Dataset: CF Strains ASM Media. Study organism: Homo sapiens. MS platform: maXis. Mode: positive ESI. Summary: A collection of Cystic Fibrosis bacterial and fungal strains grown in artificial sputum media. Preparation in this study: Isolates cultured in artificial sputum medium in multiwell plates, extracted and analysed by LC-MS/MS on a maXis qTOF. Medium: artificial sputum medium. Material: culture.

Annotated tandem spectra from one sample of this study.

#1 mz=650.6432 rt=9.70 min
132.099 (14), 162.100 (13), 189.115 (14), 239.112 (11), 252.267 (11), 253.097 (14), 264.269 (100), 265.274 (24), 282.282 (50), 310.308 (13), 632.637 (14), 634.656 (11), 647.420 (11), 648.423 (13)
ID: [M+H]+ of Cer 18:1;O2/24:0, C42H83NO3 (rule-based lipid annotation).
Peak assignments: 632.637 = C42H82NO2+ loss of H2O | 310.308 = C20H40NO+ | 264.269 = C18H34N+ | 252.267 = C17H34N+

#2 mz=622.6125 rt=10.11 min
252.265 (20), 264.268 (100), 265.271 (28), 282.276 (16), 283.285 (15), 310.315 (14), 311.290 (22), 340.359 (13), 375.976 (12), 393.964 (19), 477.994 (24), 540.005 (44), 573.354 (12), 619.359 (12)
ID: [M+H]+ of Cer 18:1;O2/22:0, C40H79NO3 (rule-based lipid annotation).
Peak assignments: 340.359 = C22H46NO+ | 264.268 = C18H34N+

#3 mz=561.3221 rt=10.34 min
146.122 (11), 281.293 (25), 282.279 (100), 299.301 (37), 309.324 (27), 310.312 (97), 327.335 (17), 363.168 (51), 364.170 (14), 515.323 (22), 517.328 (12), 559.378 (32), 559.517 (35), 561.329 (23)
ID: No confident match or formula.

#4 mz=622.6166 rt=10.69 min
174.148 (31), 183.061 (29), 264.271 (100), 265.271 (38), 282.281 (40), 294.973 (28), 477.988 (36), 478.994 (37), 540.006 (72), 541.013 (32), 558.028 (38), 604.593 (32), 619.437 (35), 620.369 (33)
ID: Cer 18:1;O2/22:0, C40H79NO3, [M+H]+; ceramide by its class-specific fragments.
Peak assignments: 282.281 = C18H36NO+ | 264.271 = C18H34N+ | 174.148 = C9H20NO2+

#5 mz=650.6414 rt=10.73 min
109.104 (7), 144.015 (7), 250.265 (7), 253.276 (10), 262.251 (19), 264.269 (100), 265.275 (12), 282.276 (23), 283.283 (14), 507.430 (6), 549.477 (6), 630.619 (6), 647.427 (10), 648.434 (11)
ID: Cer 18:1;O2/24:0, C42H83NO3, [M+H]+; ceramide by its class-specific fragments.
Peak assignments: 264.269 = C18H34N+ | 262.251 = C18H32N+

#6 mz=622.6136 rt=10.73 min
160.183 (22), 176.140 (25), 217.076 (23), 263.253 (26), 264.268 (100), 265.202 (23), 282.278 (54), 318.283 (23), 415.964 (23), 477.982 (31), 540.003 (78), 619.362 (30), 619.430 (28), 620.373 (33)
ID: Lipid: Cer 18:1;O2/22:0 (C40H79NO3, [M+H]+). Double-bond positions are not determined.
Peak assignments: 282.278 = C18H36NO+ | 264.268 = C18H34N+

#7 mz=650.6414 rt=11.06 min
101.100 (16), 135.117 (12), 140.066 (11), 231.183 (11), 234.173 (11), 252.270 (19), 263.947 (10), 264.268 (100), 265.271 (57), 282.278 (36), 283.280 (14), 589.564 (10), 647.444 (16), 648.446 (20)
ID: Fragments are those of a ceramide. Mass fits Cer 18:1;O2/24:0, C42H83NO3, as [M+H]+.
Peak assignments: 282.278 = C18H36NO+ | 264.268 = C18H34N+ | 252.270 = C17H34N+ | 135.117 = C10H15+

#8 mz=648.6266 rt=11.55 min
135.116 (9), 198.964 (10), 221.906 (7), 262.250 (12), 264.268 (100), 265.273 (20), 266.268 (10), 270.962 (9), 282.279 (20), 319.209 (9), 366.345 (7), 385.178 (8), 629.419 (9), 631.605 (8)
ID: [M+H]+ of Cer 18:1;O2/24:1, C42H81NO3 (rule-based lipid annotation).
Peak assignments: 631.605 = C42H79O3+ loss of NH3 | 282.279 = C18H36NO+ | 264.268 = C18H34N+ | 135.116 = C10H15+

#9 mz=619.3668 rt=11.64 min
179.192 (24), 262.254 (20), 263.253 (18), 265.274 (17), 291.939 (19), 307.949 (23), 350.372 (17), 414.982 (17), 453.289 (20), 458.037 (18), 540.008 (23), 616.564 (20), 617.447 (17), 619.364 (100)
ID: No confident match or formula.

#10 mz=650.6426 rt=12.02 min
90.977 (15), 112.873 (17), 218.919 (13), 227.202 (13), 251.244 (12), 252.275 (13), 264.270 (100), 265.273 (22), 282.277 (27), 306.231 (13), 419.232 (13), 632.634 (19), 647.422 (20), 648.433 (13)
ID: Cer 18:1;O2/24:0, C42H83NO3, [M+H]+; ceramide by its class-specific fragments. Double-bond positions are not determined.
Peak assignments: 632.634 = C42H82NO2+ loss of H2O | 282.277 = C18H36NO+ | 264.270 = C18H34N+ | 227.202 = C14H27O2+

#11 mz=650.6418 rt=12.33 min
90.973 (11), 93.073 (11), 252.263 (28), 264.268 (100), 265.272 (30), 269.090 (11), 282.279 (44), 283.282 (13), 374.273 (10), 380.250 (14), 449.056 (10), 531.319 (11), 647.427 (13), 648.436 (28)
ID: Level 3: Cer 18:1;O2/24:0 | C42H83NO3 | [M+H]+.
Peak assignments: 282.279 = C18H36NO+ | 264.268 = C18H34N+

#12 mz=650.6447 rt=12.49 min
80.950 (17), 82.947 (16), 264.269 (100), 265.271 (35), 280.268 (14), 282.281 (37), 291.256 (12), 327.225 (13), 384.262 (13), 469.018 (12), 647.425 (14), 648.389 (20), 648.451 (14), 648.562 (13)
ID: Fragments are those of a ceramide. Mass fits Cer 18:1;O2/24:0, C42H83NO3, as [M+H]+.
Peak assignments: 282.281 = C18H36NO+ | 264.269 = C18H34N+

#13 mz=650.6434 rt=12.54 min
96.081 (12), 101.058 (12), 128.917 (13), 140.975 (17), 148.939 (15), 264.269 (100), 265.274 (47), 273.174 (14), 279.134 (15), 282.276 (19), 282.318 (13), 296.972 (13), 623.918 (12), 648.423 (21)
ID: [M+H]+ of Cer 18:1;O2/24:0, C42H83NO3 (rule-based lipid annotation).
Peak assignments: 282.318 = C19H40N+ | 264.269 = C18H34N+ | 96.081 = C6H10N+

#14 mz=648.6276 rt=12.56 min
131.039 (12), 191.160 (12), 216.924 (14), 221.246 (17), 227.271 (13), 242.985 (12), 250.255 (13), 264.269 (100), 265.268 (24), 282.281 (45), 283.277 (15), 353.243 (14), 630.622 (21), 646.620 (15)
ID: [M+H]+ of Cer 18:1;O2/24:1, C42H81NO3 (rule-based lipid annotation).
Peak assignments: 630.622 = C42H80NO2+ loss of H2O | 282.281 = C18H36NO+ | 264.269 = C18H34N+

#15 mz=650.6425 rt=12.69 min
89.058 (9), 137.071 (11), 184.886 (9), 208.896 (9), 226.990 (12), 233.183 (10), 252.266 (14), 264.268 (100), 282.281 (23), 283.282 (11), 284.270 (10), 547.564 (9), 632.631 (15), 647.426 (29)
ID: Fragments are those of a ceramide. Mass fits Cer 18:1;O2/24:0, C42H83NO3, as [M+H]+.
Peak assignments: 632.631 = C42H82NO2+ loss of H2O | 282.281 = C18H36NO+ | 264.268 = C18H34N+
